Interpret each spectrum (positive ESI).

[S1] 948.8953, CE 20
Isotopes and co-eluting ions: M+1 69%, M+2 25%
[577.1920,8],[577.5157,100] "C37H69O4+",[578.5190,26],[579.5264,9],[593.5609,8],[649.5795,7] "C41H77O5+",[649.6154,62] "C42H81O4+",[650.6098,25] "C41H80NO4+",[650.6333,20],[675.6171,22] "C43H81NO4+•",
[675.6437,31],[676.6135,11],[676.6432,9],[677.6363,10]
Result: Composition C60H118NO6+; not identified further. Class: Glycerolipids. Retention 659 s.

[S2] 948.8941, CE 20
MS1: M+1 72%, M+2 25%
[137.1269,13],[577.4424,15],[577.5182,100] "C37H69O4+",[578.5267,38],[605.5596,6],[647.6004,8] "C42H79O4+",[649.6081,65],[650.6217,21],[661.6354,6],[675.6230,82],
[676.6027,12] "C43H80O5+•",[676.6371,49],[677.6462,6] "C44H85O4+",[948.8952,26] "precursor"
Result: Lipid: TG 57:1 (C60H114O6, [M+NH4]+). Sum composition; the individual chains are not resolved. Retention 657 s.

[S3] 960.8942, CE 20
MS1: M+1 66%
[575.5038,100] "C37H67O4+",[576.5094,32],[603.5347,59] "C39H71O4+",[604.5327,18] "C38H70NO4+",[659.5858,18] "C42H77NO4+•",[659.6097,16],[660.6077,14] "C43H80O4+•",[661.6120,45] "C43H81O4+",[662.6339,11],[663.6277,97] "C43H83O4+",
[664.6319,41],[687.6271,76] "C45H83O4+",[688.6321,43],[960.8884,61] "precursor"
Result: triacylglycerol; TG 58:2; C61H114O6; [M+NH4]+. Retention 650 s.

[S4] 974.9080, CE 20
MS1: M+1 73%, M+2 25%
[109.1009,2],[149.1297,1],[265.2524,5] "C18H33O+",[603.4590,3],[603.5345,57] "C39H71O4+",[604.5369,25],[605.5159,2],[605.5441,6],[675.5530,1],[675.6283,100] "C44H83O4+",
[676.5445,2],[676.6284,54],[677.6366,10],[974.9133,34] "precursor"
Result: Lipid: TG 59:2 (C62H116O6, [M+NH4]+). Retention 657 s.

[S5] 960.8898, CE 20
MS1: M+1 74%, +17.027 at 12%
[109.1054,26],[263.2396,41],[575.4922,57] "C36H65NO4+•",[575.5239,57] "C34H71O6+",[576.5044,27],[576.5301,35],[603.5380,80] "C39H71O4+",[603.5596,25] "C39H73NO3+•",[661.6089,76],[663.6276,100] "C43H83O4+",
[664.6299,31],[687.6306,62] "C45H83O4+",[688.6179,85],[960.8796,29]
Result: Composition C61H118NO6+; not identified further. Class: Glycerolipids. Retention 654 s.

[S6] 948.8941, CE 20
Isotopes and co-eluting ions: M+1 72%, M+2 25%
[577.5010,50],[577.5276,71],[578.4922,12] "C36H66O5+•",[578.5334,41],[591.5215,18] "C37H69NO4+•",[605.5479,10] "C39H73O4+",[649.6122,83] "C42H81O4+",[650.6165,57],[661.6080,12],[675.6309,100] "C44H83O4+",
[676.6152,27],[676.6431,35],[910.2650,20],[948.9044,43] "precursor"
Result: Level 3: TG 57:1 | C60H114O6 | [M+NH4]+. Retention 657 s.

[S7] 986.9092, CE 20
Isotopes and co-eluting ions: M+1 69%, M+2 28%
[263.2369,5] "C18H31O+",[265.2473,5],[425.3921,3],[601.5165,100] "C39H69O4+",[602.5211,38],[603.5206,10],[687.6254,78] "C45H83O4+",[688.6268,39] "C44H82NO4+",[689.6411,85] "C45H85O4+",[690.6440,44],
[691.6464,10],[969.8820,5] "C63H117O6+",[970.8948,4],[986.9058,49] "precursor"
Result: Composition C63H120NO6+; not identified further. Retention 650 s.

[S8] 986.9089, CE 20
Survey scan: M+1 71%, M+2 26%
[263.2310,8],[265.2542,3],[425.3952,4],[601.5175,100] "C39H69O4+",[602.5192,40],[603.5082,3],[603.5283,7],[687.6263,69] "C45H83O4+",[688.6285,40],[689.6415,82] "C45H85O4+",
[690.6472,44],[691.6482,9],[970.8873,5],[986.9059,53] "precursor"
Result: triacylglycerol; TG 60:3; C63H116O6; [M+NH4]+. Retention 653 s.

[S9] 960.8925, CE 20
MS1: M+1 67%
[575.5037,100] "C37H67O4+",[576.5065,40],[603.5414,29],[604.5424,23] "C39H72O4+•",[659.6091,35],[661.6118,27] "C43H81O4+",[663.6275,100] "C43H83O4+",[664.6105,55],[664.6518,37],[687.5934,28],
[687.6321,94] "C45H83O4+",[688.6093,18],[688.6439,47] "C41H86NO6+",[960.8928,71] "precursor"
Result: Composition C61H118NO6+; not identified further. Retention 652 s.

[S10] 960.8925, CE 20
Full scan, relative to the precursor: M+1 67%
[575.5023,100] "C37H67O4+",[576.4904,22],[576.5117,21] "C37H68O4+•",[603.5366,41] "C39H71O4+",[659.5982,30] "C43H79O4+",[661.5984,25] "C42H79NO4+•",[661.6292,24],[662.6331,15],[663.6256,84] "C43H83O4+",[664.6294,32],
[687.6260,80] "C45H83O4+",[687.6475,36] "C42H87O6+",[688.6216,23] "C44H82NO4+",[960.8818,28]
Result: Composition C61H118NO6+; not identified further. Class: Glycerolipids. Retention 653 s.

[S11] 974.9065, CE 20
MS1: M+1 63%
[137.1365,2],[153.1190,2],[265.2519,3],[603.4567,2],[603.5370,51] "C39H71O4+",[604.5399,20],[605.5417,3],[661.6034,3],[675.5159,3],[675.6279,100] "C44H83O4+",
[676.6294,46],[677.6148,3],[677.6453,5] "C44H85O4+",[974.9021,20] "precursor"
Result: triacylglycerol; TG 59:2; C62H116O6; [M+NH4]+. Retention 655 s.

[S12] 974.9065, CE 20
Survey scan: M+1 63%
[265.2504,8],[603.5013,12],[603.5351,66] "C39H71O4+",[604.4791,2],[604.5382,33],[604.5922,4],[605.5311,5],[675.5617,3],[675.6257,100] "C44H83O4+",[676.5347,2],
[676.6292,55],[677.6458,11] "C44H85O4+",[677.6812,2],[687.6205,5]
Result: triacylglycerol; TG 59:2; C62H116O6; [M+NH4]+. Retention 654 s.

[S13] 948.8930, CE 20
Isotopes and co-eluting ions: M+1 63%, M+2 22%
[577.5170,100] "C37H69O4+",[578.5245,35],[578.5529,7] "C37H72NO3+",[605.5454,6],[647.5894,13],[649.6118,79] "C42H81O4+",[650.5893,9],[650.6281,20],[661.6034,13] "C42H79NO4+•",[675.6310,76] "C44H83O4+",
[676.6212,22] "C43H82NO4+",[676.6546,19],[677.6528,7],[948.8983,37] "precursor"
Result: Composition C60H118NO6+; not identified further. Class: Glycerolipids. Retention 655 s.

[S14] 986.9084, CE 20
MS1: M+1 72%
[265.2610,16],[601.5158,100] "C39H69O4+",[602.4952,14],[602.5284,68] "C39H70O4+•",[685.6141,21] "C45H81O4+",[687.5997,27],[687.6283,53] "C45H83O4+",[688.6312,52],[689.6063,26] "C44H81O5+",[689.6349,91] "C44H83NO4+•",
[690.6246,22],[690.6555,30],[691.6573,26] "C45H87O4+",[986.9203,66] "precursor"
Result: Composition C63H120NO6+; not identified further. Class: Glycerolipids. Retention 657 s.

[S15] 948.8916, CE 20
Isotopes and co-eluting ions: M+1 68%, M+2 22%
[577.5142,100],[578.5212,48],[591.5177,7],[591.5420,6],[605.5552,6],[649.6118,71] "C42H81O4+",[650.6174,45],[651.6133,10],[661.5883,8],[675.6041,42],
[675.6344,65],[676.6322,50],[677.6534,4],[948.8945,44] "precursor"
Result: triacylglycerol; TG 57:1; C60H114O6; [M+NH4]+. Retention 655 s.

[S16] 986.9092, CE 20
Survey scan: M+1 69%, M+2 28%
[109.1010,3],[263.2378,6] "C18H31O+",[265.2507,6],[601.5172,100] "C39H69O4+",[602.5190,46],[603.5258,7],[687.6268,80] "C45H83O4+",[688.6300,40],[689.6414,91] "C45H85O4+",[690.6456,45],
[691.6484,11],[969.8975,4],[970.8878,3],[986.9080,52] "precursor"
Result: triacylglycerol; TG 60:3; C63H116O6; [M+NH4]+. Only the total of carbons and double bonds is known. Retention 650 s.

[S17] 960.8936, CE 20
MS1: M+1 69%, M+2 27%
[575.5034,100] "C37H67O4+",[576.5014,35] "C36H66NO4+",[603.5364,43] "C39H71O4+",[604.5458,10] "C39H72O4+•",[659.5958,36] "C43H79O4+",[661.6135,17] "C43H81O4+",[662.6140,8],[662.8539,9],[663.6257,99] "C43H83O4+",[664.6313,40],
[687.6180,75] "C44H81NO4+•",[688.6325,34] "C45H84O4+•",[926.8128,9],[960.8956,54] "precursor"
Result: Composition C61H118NO6+; not identified further. Retention 651 s.

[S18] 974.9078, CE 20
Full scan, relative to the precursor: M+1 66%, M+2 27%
[109.0998,2],[135.1174,2],[137.1160,1],[137.1308,2],[265.2518,5] "C18H33O+",[339.2903,1],[603.5317,61] "C39H71O4+",[604.5347,25],[605.5394,4],[675.6256,100] "C44H83O4+",
[676.6278,54] "C43H82NO4+",[677.6334,12],[678.9340,2],[974.9178,26] "precursor"
Result: Composition C62H120NO6+; not identified further. Class: Glycerolipids. Retention 657 s.

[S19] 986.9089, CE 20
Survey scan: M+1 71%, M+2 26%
[245.2235,3],[263.2359,6] "C18H31O+",[265.2527,3],[601.5174,100] "C39H69O4+",[602.5197,44],[603.5258,8],[687.6270,72] "C45H83O4+",[688.6291,39],[689.6395,90],[690.6447,38],
[691.6495,8],[969.8817,4] "C63H117O6+",[970.8826,4] "C62H116NO6+",[986.9076,42] "precursor"
Result: Level 3: TG 60:3 | C63H116O6 | [M+NH4]+. Retention 652 s.

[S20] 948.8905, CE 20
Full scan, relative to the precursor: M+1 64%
[577.5198,100] "C37H69O4+",[578.4973,15],[578.5186,17],[579.5353,6] "C37H71O4+",[591.5370,10] "C38H71O4+",[605.5507,8] "C39H73O4+",[647.5894,16],[648.6102,17],[649.6088,73],[650.6131,38],
[675.5988,19],[675.6332,68],[676.6313,28],[677.6379,8]
Result: [M+NH4]+ of TG 57:1, C60H114O6 (rule-based lipid annotation). Retention 653 s.

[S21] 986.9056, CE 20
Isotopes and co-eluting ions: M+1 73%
[601.4944,43],[601.5215,87] "C39H69O4+",[602.5247,51] "C39H70O4+•",[685.6011,37] "C44H79NO4+•",[687.6171,64] "C44H81NO4+•",[687.6397,36],[688.6349,33] "C45H84O4+•",[689.5471,17],[689.6428,100] "C45H85O4+",[690.6182,23] "C44H82O5+•",
[691.6646,37],[692.6646,39],[970.8653,22],[986.8939,77]
Result: Composition C63H120NO6+; not identified further. Class: Glycerolipids. Retention 658 s.

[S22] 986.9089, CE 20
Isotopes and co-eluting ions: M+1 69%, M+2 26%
[263.2345,6],[351.3595,3],[601.5189,100] "C39H69O4+",[602.5200,39],[603.5114,4],[603.5337,6] "C39H71O4+",[685.6238,4],[687.6295,76] "C45H83O4+",[688.6295,42],[689.6387,98],
[690.6500,45],[691.6549,17],[969.8840,5] "C63H117O6+",[986.9040,69] "precursor"
Result: Level 3: TG 60:3 | C63H116O6 | [M+NH4]+. Retention 655 s.

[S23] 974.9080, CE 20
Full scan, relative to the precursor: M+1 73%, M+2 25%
[111.1199,2],[135.1172,2],[265.2495,5],[339.2857,5],[603.5327,66] "C39H71O4+",[604.5349,28],[605.5436,3],[626.5653,2],[675.4948,2],[675.6274,100] "C44H83O4+",
[676.6317,49],[677.6326,11],[958.8992,2],[974.9103,27] "precursor"
Result: [M+NH4]+ of TG 59:2, C62H116O6 (rule-based lipid annotation). Retention 656 s.

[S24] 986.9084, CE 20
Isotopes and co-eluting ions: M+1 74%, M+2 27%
[263.2398,4],[265.2512,4],[425.3936,3],[601.5162,100] "C39H69O4+",[602.5201,45],[603.5248,8],[687.6251,78] "C45H83O4+",[688.6284,43],[689.6381,94],[690.6441,43],
[691.6532,10],[969.8834,4] "C63H117O6+",[970.8833,4] "C62H116NO6+",[986.9078,49] "precursor"
Result: Lipid: TG 60:3 (C63H116O6, [M+NH4]+). Retention 651 s.

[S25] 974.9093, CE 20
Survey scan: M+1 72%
[265.2542,7] "C18H33O+",[266.2534,2],[322.2674,2],[339.2825,1],[339.2961,2],[603.5344,69] "C39H71O4+",[604.5383,25],[605.5139,2],[605.5529,3],[617.5387,3],
[675.6255,100] "C44H83O4+",[676.6315,54],[677.6282,12],[974.9092,25] "precursor"
Result: Lipid: TG 59:2 (C62H116O6, [M+NH4]+). Only the total of carbons and double bonds is known. Retention 659 s.

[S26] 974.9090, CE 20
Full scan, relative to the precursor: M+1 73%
[247.2415,2],[265.2556,3],[603.5341,58] "C39H71O4+",[604.5173,8],[604.5381,24],[605.5446,4],[606.5092,2],[675.6282,100] "C44H83O4+",[676.5523,2],[676.6300,46],
[677.6036,3],[677.6287,10],[677.6641,3],[974.9140,25] "precursor"
Result: Lipid: TG 59:2 (C62H116O6, [M+NH4]+). Retention 656 s.

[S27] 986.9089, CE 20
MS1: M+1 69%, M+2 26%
[163.1434,8],[263.2270,5],[265.2520,4] "C18H33O+",[601.5168,100] "C39H69O4+",[602.5220,45],[603.5252,8],[685.6092,7] "C45H81O4+",[687.6225,79],[688.6297,40],[689.6449,98] "C45H85O4+",
[690.6451,47],[691.6466,14],[969.8835,8] "C63H117O6+",[986.9039,62] "precursor"
Result: Level 3: TG 60:3 | C63H116O6 | [M+NH4]+. Retention 656 s.

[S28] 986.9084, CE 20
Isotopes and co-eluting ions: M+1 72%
[263.2370,5] "C18H31O+",[449.4705,3],[601.5170,100] "C39H69O4+",[602.5199,39],[685.6221,12],[687.6022,17],[687.6292,64] "C45H83O4+",[688.6282,33],[689.6453,79] "C45H85O4+",[690.6398,30] "C44H84NO4+",
[691.6470,12],[692.6584,7] "C44H86NO4+",[969.8657,4],[986.9084,54] "precursor"
Result: Composition C63H120NO6+; not identified further. Retention 656 s.

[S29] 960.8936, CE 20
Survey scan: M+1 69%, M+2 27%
[575.4998,98],[576.5104,38] "C37H68O4+•",[577.5120,15],[603.5189,30] "C38H69NO4+•",[603.5425,35],[604.5315,17] "C38H70NO4+",[659.5983,28] "C43H79O4+",[661.6080,24],[662.6227,16],[663.6273,100] "C43H83O4+",
[664.6298,55],[687.6281,87] "C45H83O4+",[688.6402,58] "C45H84O4+•",[960.9008,72] "precursor"
Result: Composition C61H118NO6+; not identified further. Class: Glycerolipids. Retention 651 s.

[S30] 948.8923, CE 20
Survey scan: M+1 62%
[109.0995,12],[577.5129,95],[578.5156,42],[579.5389,6],[592.5491,6],[647.5907,7],[647.6341,8] "C43H83O3+",[649.6134,93] "C42H81O4+",[650.6135,61],[651.6143,10],
[675.6262,100] "C44H83O4+",[676.6341,52],[677.6599,6],[948.8917,56] "precursor"
Result: Composition C60H118NO6+; not identified further. Class: Glycerolipids. Retention 658 s.

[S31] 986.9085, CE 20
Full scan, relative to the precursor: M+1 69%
[263.2369,7] "C18H31O+",[265.2551,4],[601.5179,100] "C39H69O4+",[602.5175,49] "C38H68NO4+",[603.5266,8],[687.6261,84] "C45H83O4+",[688.6307,40],[689.6416,87] "C45H85O4+",[690.6458,43],[691.6438,6],
[691.6700,3],[969.8857,7] "C63H117O6+",[970.8807,4],[986.9127,57] "precursor"
Result: Composition C63H120NO6+; not identified further. Class: Glycerolipids. Retention 654 s.

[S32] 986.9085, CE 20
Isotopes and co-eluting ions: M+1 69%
[109.1005,4],[245.2280,3],[263.2288,5],[265.2513,5] "C18H33O+",[601.5197,100] "C39H69O4+",[602.5222,43],[603.5286,6],[687.6265,75] "C45H83O4+",[688.6310,35],[689.6398,86],
[690.6470,42],[691.6476,8],[969.8835,3],[986.9103,53] "precursor"
Result: Lipid: TG 60:3 (C63H116O6, [M+NH4]+). Only the total of carbons and double bonds is known. Retention 654 s.

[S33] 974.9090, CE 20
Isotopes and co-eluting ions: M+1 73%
[135.1161,1],[247.2433,2],[265.2536,5] "C18H33O+",[601.4987,2],[603.5330,56] "C39H71O4+",[604.5388,25],[605.5417,4],[662.5642,2],[675.6250,100] "C44H83O4+",[676.5186,2],
[676.6302,46],[677.3162,3],[677.6281,8],[974.9053,27] "precursor"
Result: Lipid: TG 59:2 (C62H116O6, [M+NH4]+). Retention 655 s.

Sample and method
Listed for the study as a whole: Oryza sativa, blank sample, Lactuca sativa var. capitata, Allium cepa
Mass spectrometer: Waters Xevo G2 Q-Tof
Sample: tissue: seed; cultivar: Kurofune edamame; organism: Glycine max
Dataset: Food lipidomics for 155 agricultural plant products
